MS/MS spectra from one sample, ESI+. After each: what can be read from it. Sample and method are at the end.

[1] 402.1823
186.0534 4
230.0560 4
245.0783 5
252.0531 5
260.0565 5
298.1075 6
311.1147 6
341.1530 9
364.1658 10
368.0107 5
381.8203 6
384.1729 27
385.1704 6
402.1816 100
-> Best ion formula, uncertain: C21H25FN3O4+. tR 228 s.
Annotated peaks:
245.0783 = C12H11N3O3+•
298.1075 = C17H16NO4+
311.1147 = C18H17NO4+•
384.1729 = C21H23FN3O3+ loss of H2O
402.1816 = C21H25FN3O4+ (precursor)

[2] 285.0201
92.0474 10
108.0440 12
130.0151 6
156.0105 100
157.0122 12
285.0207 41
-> Neutral formula C10H9ClN4O2S ([M+H]+); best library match Sulfachloropyridazine, SMILES Nc1ccc(S(=O)(=O)Nc2ccc(Cl)nn2)cc1. The spectrum does not separate it from Sulfaclozine (Nc1ccc(S(=O)(=O)Nc2cncc(Cl)n2)cc1). Class: Benzene and substituted derivatives. tR 180 s.
Annotated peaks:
108.0440 = C6H6NO+
156.0105 = C6H6NO2S+
285.0207 = C10H10ClN4O2S+ (precursor)

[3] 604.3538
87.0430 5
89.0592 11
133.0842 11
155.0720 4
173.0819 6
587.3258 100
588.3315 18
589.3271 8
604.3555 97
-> Likely formula C26H50O14 ([M+NH4]+, ion C26H54NO14+). tR 181 s.
Annotated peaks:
87.0430 = C4H7O2+
89.0592 = C4H9O2+
587.3258 = C26H51O14+ loss of NH3
604.3555 = C26H54NO14+ (precursor)

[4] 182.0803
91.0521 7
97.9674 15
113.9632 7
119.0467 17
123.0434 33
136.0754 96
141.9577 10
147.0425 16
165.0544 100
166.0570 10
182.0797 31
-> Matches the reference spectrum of Tyrosine. Formula C9H11NO3, ion [M+H]+, structure c1(O)ccc(CC(N)C(=O)O)cc1. Belongs to Organic acids and derivatives / Carboxylic acids and derivatives. tR 34 s.
Annotated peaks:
123.0434 = C7H7O2+ loss of C2H5NO
136.0754 = C8H10NO+ loss of CH2O2
165.0544 = C9H9O3+ loss of NH3
182.0797 = C9H12NO3+ (precursor)

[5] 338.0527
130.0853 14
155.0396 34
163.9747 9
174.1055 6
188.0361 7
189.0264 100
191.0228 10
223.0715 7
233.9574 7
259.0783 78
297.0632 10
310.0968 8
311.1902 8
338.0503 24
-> C8H15N7O2S3, seen as [M+H]+; assigned to famotidine, NC(N)=Nc1nc(CSCCC(N)=NS(N)(=O)=O)cs1. Likely class: Azoles. tR 120 s.
Ranked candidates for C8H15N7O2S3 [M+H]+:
famotidine, NC(N)=Nc1nc(CSCCC(N)=NS(N)(=O)=O)cs1, p=0.90
something else, p=0.10
Annotated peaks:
189.0264 = C5H9N4S2+
259.0783 = C8H15N6S2+ loss of HNO2S
338.0503 = C8H16N7O2S3+ (precursor)

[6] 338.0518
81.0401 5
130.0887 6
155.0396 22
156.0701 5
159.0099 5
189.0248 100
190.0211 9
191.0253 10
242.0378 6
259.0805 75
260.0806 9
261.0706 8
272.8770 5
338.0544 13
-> C8H15N7O2S3, seen as [M+H]+; assigned to famotidine, NC(N)=Nc1nc(CSCCC(N)=NS(N)(=O)=O)cs1. Likely class: Azoles. tR 121 s.
Ranked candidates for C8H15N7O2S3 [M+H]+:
famotidine, NC(N)=Nc1nc(CSCCC(N)=NS(N)(=O)=O)cs1, p=0.91
something else, p=0.09
Annotated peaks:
189.0248 = C5H9N4S2+
259.0805 = C8H15N6S2+ loss of HNO2S
338.0544 = C8H16N7O2S3+ (precursor)

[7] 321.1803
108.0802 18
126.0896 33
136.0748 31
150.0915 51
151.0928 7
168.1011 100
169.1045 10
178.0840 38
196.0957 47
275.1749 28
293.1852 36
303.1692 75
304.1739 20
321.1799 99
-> Likely formula C17H24N2O4 ([M+H]+, ion C17H25N2O4+). tR 218 s.
Annotated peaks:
108.0802 = C7H10N+
136.0748 = C8H10NO+
150.0915 = C9H12NO+
168.1011 = C9H14NO2+
196.0957 = C10H14NO3+
275.1749 = C16H23N2O2+ loss of CH2O2
293.1852 = C16H25N2O3+ loss of CO
303.1692 = C17H23N2O3+ loss of H2O
321.1799 = C17H25N2O4+ (precursor)

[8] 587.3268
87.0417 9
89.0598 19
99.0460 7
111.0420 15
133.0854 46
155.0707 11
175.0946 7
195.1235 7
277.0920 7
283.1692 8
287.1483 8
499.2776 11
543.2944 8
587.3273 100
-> The ion is C26H51O14+. This ion alone may not settle the call. tR 181 s.
Annotated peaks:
89.0598 = C4H9O2+
133.0854 = C6H13O3+
155.0707 = C8H11O3+
195.1235 = C8H19O5+
277.0920 = C11H17O8+
283.1692 = C19H23O2+
287.1483 = C14H23O6+
587.3273 = C26H51O14+ (precursor)

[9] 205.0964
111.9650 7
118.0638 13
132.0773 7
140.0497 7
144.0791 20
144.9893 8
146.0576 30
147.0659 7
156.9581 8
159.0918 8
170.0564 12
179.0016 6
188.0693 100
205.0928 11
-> Putatively Tryptophan (C11H12N2O2, [M+H]+): NC(Cc1c[nH]c2ccccc12)C(=O)O Could also be O=C(O)CNCc1c[nH]c2ccccc12. tR 121 s.
Annotated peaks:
159.0918 = C10H11N2+ loss of CH2O2
188.0693 = C11H10NO2+ loss of NH3

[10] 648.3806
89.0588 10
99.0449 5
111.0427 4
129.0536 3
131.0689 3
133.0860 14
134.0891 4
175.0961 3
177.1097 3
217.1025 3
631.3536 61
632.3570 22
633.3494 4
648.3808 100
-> Likely formula C28H54O15 ([M+NH4]+, ion C28H58NO15+). tR 186 s.
Ranked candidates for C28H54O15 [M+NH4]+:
OCCOCCOCCOCCOCCOCCOC1COC2C(OCCOCCOCCOCCOCCO)COC12 (in silico), p=0.08
O=C(O)CCCCC(=O)OCCOCCOCCOCCOCCOCCOCCOCCOCCOCCOCCO, p=0.05
something else, p=0.87
Annotated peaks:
89.0588 = C4H9O2+
99.0449 = C5H7O2+
129.0536 = C6H9O3+
133.0860 = C6H13O3+
175.0961 = C8H15O4+
631.3536 = C28H55O15+ loss of NH3
648.3808 = C28H58NO15+ (precursor)

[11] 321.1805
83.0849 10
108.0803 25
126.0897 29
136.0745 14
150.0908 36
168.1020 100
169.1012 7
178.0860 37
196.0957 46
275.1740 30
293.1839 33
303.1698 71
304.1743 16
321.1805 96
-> Likely formula C17H24N2O4 ([M+H]+, ion C17H25N2O4+). tR 219 s.
Annotated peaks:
83.0849 = C6H11+
108.0803 = C7H10N+
136.0745 = C8H10NO+
150.0908 = C9H12NO+
168.1020 = C9H14NO2+
169.1012 = C13H13+
178.0860 = C10H12NO2+
196.0957 = C10H14NO3+
275.1740 = C16H23N2O2+ loss of CH2O2
293.1839 = C16H25N2O3+ loss of CO
303.1698 = C17H23N2O3+ loss of H2O
321.1805 = C17H25N2O4+ (precursor)

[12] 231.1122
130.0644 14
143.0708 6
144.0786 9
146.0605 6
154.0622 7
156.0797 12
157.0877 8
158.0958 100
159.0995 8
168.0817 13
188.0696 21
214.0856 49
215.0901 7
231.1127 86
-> Formula C13H14N2O2, ion [M+H]+. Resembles Tetrahydroharman-3-carboxylic acid (CC1NC(C(=O)O)Cc2c1[nH]c1ccccc21) but not peak for peak; possibly an isomer. Belongs to Harmala alkaloids. tR 149 s.
Annotated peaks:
130.0644 = C9H8N+
146.0605 = C9H8NO+ loss of C4H7NO
158.0958 = C11H12N+ loss of C2H3NO2
188.0696 = C11H10NO2+ loss of C2H5N
214.0856 = C13H12NO2+ loss of NH3
231.1127 = C13H15N2O2+ (precursor)

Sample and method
Organism: Homo sapiens
Mass spectrometer: maXis impact HD
Material: stool (fecal swab)
Extract: 90% ethanol-water
Method: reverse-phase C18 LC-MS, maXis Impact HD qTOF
Data set: American Gut Phase 1 - Metabolomics
